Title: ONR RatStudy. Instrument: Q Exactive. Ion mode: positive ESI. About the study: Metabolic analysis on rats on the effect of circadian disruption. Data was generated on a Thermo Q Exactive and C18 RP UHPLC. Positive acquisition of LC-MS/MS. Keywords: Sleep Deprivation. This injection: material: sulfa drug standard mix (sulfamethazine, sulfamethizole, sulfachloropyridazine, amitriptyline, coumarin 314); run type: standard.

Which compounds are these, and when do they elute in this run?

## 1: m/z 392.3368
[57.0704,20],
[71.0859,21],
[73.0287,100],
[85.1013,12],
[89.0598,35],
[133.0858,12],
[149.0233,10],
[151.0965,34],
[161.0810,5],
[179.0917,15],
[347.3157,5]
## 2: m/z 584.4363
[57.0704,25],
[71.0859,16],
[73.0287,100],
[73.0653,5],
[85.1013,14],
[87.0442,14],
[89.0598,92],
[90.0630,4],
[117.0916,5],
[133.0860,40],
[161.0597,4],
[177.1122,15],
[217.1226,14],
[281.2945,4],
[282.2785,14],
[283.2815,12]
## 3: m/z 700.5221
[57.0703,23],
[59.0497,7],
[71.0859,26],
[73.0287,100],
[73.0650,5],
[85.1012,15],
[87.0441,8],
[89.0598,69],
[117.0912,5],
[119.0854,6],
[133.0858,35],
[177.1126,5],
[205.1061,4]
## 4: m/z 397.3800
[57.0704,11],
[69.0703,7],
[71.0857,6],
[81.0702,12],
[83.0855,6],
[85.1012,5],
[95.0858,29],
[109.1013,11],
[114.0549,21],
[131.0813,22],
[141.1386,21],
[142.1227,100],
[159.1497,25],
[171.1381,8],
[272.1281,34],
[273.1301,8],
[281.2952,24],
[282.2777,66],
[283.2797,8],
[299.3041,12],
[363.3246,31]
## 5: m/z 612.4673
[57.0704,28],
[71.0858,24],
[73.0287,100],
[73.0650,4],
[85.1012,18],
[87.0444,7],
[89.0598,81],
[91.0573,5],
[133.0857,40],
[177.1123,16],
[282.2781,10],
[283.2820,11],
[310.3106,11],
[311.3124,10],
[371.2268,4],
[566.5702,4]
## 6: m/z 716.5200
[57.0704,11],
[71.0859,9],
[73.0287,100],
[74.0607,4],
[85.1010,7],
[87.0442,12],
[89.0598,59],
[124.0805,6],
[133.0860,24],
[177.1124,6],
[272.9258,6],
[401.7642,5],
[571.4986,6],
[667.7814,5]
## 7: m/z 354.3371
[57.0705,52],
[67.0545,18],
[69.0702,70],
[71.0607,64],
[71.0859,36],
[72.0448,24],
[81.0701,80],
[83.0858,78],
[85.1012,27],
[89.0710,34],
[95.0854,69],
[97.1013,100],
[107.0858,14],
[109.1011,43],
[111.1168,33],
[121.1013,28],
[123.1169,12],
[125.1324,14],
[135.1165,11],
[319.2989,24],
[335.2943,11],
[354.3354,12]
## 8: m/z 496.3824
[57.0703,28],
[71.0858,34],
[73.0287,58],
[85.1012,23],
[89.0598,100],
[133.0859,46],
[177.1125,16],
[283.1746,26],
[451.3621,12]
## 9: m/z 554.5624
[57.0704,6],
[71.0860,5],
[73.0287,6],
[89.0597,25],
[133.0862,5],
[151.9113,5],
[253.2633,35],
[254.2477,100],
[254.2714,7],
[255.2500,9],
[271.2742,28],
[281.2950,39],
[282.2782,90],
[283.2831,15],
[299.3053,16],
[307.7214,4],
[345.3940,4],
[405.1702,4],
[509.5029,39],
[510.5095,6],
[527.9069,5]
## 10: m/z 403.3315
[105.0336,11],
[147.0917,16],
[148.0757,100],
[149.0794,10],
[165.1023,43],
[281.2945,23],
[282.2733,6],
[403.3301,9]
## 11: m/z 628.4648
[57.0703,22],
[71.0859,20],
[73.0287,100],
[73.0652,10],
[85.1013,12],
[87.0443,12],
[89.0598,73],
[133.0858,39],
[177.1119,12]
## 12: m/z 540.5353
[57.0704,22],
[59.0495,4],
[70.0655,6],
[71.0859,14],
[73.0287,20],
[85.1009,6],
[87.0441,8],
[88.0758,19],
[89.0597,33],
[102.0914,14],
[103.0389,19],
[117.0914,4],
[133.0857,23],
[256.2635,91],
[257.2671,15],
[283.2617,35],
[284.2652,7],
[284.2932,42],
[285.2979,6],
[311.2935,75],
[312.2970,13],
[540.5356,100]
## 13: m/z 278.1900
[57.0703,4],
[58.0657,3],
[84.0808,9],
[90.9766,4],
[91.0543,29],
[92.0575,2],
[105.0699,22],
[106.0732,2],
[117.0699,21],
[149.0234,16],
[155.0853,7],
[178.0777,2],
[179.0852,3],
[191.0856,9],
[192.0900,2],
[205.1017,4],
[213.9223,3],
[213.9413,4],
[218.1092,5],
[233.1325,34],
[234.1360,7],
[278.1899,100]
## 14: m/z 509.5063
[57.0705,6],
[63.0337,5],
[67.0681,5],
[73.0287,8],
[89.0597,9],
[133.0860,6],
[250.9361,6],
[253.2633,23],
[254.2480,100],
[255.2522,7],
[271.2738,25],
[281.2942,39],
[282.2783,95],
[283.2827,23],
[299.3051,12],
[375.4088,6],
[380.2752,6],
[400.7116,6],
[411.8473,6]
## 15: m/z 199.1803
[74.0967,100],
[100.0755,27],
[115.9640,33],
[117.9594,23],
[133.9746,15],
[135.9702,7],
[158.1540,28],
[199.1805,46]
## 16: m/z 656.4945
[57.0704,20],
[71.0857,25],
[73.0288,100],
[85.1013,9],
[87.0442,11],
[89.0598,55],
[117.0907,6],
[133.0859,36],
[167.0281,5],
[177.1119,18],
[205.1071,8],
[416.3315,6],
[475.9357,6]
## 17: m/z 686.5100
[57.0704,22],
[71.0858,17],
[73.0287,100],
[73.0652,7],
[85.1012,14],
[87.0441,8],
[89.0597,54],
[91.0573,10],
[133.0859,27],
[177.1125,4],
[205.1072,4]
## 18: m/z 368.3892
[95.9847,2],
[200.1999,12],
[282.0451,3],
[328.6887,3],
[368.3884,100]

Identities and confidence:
1 (392.3368): C21H46NO5+; most likely C21H42O5 as [M+NH4]+. No structure assigned. tR 348 s.
Candidates for C21H42O5 [M+NH4]+, with the chance of each: CCCCCCCCCCCCCCOCCOCCOCCOC=O (in silico) (17%); not listed (83%)
2 (584.4363): C29H62NO10+; most likely C29H58O10 as [M+NH4]+. No structure assigned. Likely class: Carboxylic acids and derivatives. Estimated probability 0.96. tR 336 s.
Candidates for C29H58O10 [M+NH4]+, with the chance of each: CCCCCCCCCCCC1OCC(COCCOCCOCCOCCOCCOCCOCCO)O1 (7%); CCCCCCCCCCCCOCCOCCOCCOCCOCCOCCOCCOCCOC=O (in silico) (6%); CCCCCCCCCCOCCOCCOCCOCCOCCOCCOCCOCCC(=O)OCC (4%); not listed (83%)
3 (700.5221): C35H74NO12+; most likely C35H70O12 as [M+NH4]+. No structure assigned. tR 345 s.
Candidates for C35H70O12 [M+NH4]+, with the chance of each: CCCCCCCCCCCCOCCOCCOCCOCCOCCOCCOCCOCCOCCOCCC(=O)OCC (10%); CCCCCCCCCCCCCOCCOCCOCCOCCOCCOCCOCCOCCOCCOCCC(=O)OC (7%); not listed (83%)
4 (397.3800): C24H49N2O2+; most likely C24H48N2O2 as [M+H]+. No structure assigned. Likely class: Fatty Acyls. Estimated probability 0.92. tR 346 s.
Candidates for C24H48N2O2 [M+H]+, with the chance of each: CCCCCCCCCCCCCCCC(=O)NCCNC(=O)CCCCC (in silico) (13%); not listed (87%)
5 (612.4673): C31H66NO10+; most likely C31H62O10 as [M+NH4]+. No structure assigned. Estimated probability 0.95. tR 346 s.
6 (716.5200): C35H74NO13+; most likely C35H70O13 as [M+NH4]+. No structure assigned. tR 335 s.
Candidates for C35H70O13 [M+NH4]+, with the chance of each: CCCCCCCCOCCOCCOCCOCCOCCOCCOCCOCCOCCOCCOCCC(=O)OC(C)(C)C (8%); CCCCCCCCCCCCOCCOCCOCCOCCOCCOCCOCCOCCOCCOCCOCCC(=O)O (3%); not listed (89%)
7 (354.3371): Composition C22H44NO2+; not identified further. tR 339 s.
8 (496.3824): C25H54NO8+; most likely C25H50O8 as [M+NH4]+. No structure assigned. Likely class: Carboxylic acids and derivatives. Estimated probability 0.93. tR 338 s.
Candidates for C25H50O8 [M+NH4]+, with the chance of each: CCCCCCCCCCCCOCCOCCOCCOCCOCCOCCOC=O (in silico) (18%); not listed (82%)
9 (554.5624): Composition C34H72N3O2+; not identified further. This ion alone may not settle the call. Estimated probability 0.90. tR 384 s.
10 (403.3315): C25H43N2O2+; most likely C25H42N2O2 as [M+H]+. No structure assigned. Likely class: Benzene and substituted derivatives. tR 342 s.
11 (628.4648): C31H66NO11+; most likely C31H62O11 as [M+NH4]+. No structure assigned. tR 335 s.
12 (540.5353): Composition C34H70NO3+; not identified further. Estimated probability 0.99. tR 332 s.
13 (278.1900): Composition C20H24N+; not identified further. Likely class: Dibenzocycloheptenes. tR 464 s.
14 (509.5063): C32H65N2O2+; most likely C32H64N2O2 as [M+H]+. No structure assigned. Estimated probability 0.91. tR 409 s.
Candidates for C32H64N2O2 [M+H]+, with the chance of each: N-[2-(tetradecanoylamino)ethyl]hexadecanamide, CCCCCCCCCCCCCCCC(=O)NCCNC(=O)CCCCCCCCCCCCC (50%); not listed (50%)
15 (199.1803): C11H23N2O+; most likely C11H22N2O as [M+H]+. No structure assigned. Likely class: Organic carbonic acids and derivatives. tR 377 s.
Candidates for C11H22N2O [M+H]+, with the chance of each: 3-cyclohexyl-1,1-diethylurea, CCN(CC)C(=O)NC1CCCCC1 (19%); not listed (81%)
16 (656.4945): C33H70NO11+; most likely C33H66O11 as [M+NH4]+. No structure assigned. Estimated probability 0.92. tR 346 s.
Candidates for C33H66O11 [M+NH4]+, with the chance of each: CCCCCCCCCCCCCOCCOCCOCCOCCOCCOCCOCCOCCOCCC(=O)OC (5%); CCCCCCCCCCCCCOCCOCCOCCOCCOCCOCCOCCOCCOCCOC(C)=O (5%); CCCCCCCCCCOCCOCCOCCOCCOCCOCCOCCOCCOCCC(=O)OC(C)(C)C (3%); not listed (87%)
17 (686.5100): C34H72NO12+; most likely C34H68O12 as [M+NH4]+. No structure assigned. tR 340 s.
Candidates for C34H68O12 [M+NH4]+, with the chance of each: CCCCCCCCCCCCCOCCOCCOCCOCCOCCOCCOCCOCCOCCOCCC(=O)O (17%); CCCCCCCCCCCCCOCCOCCOCCOCCOCCOCCOCCOCCOCCOCCOC=O (in silico) (12%); not listed (71%)
18 (368.3892): Composition C24H50NO+; not identified further. tR 377 s.
Candidates for C24H49NO [M+H]+, with the chance of each: N-dodecyldodecanamide, CCCCCCCCCCCCNC(=O)CCCCCCCCCCC (37%); not listed (63%)
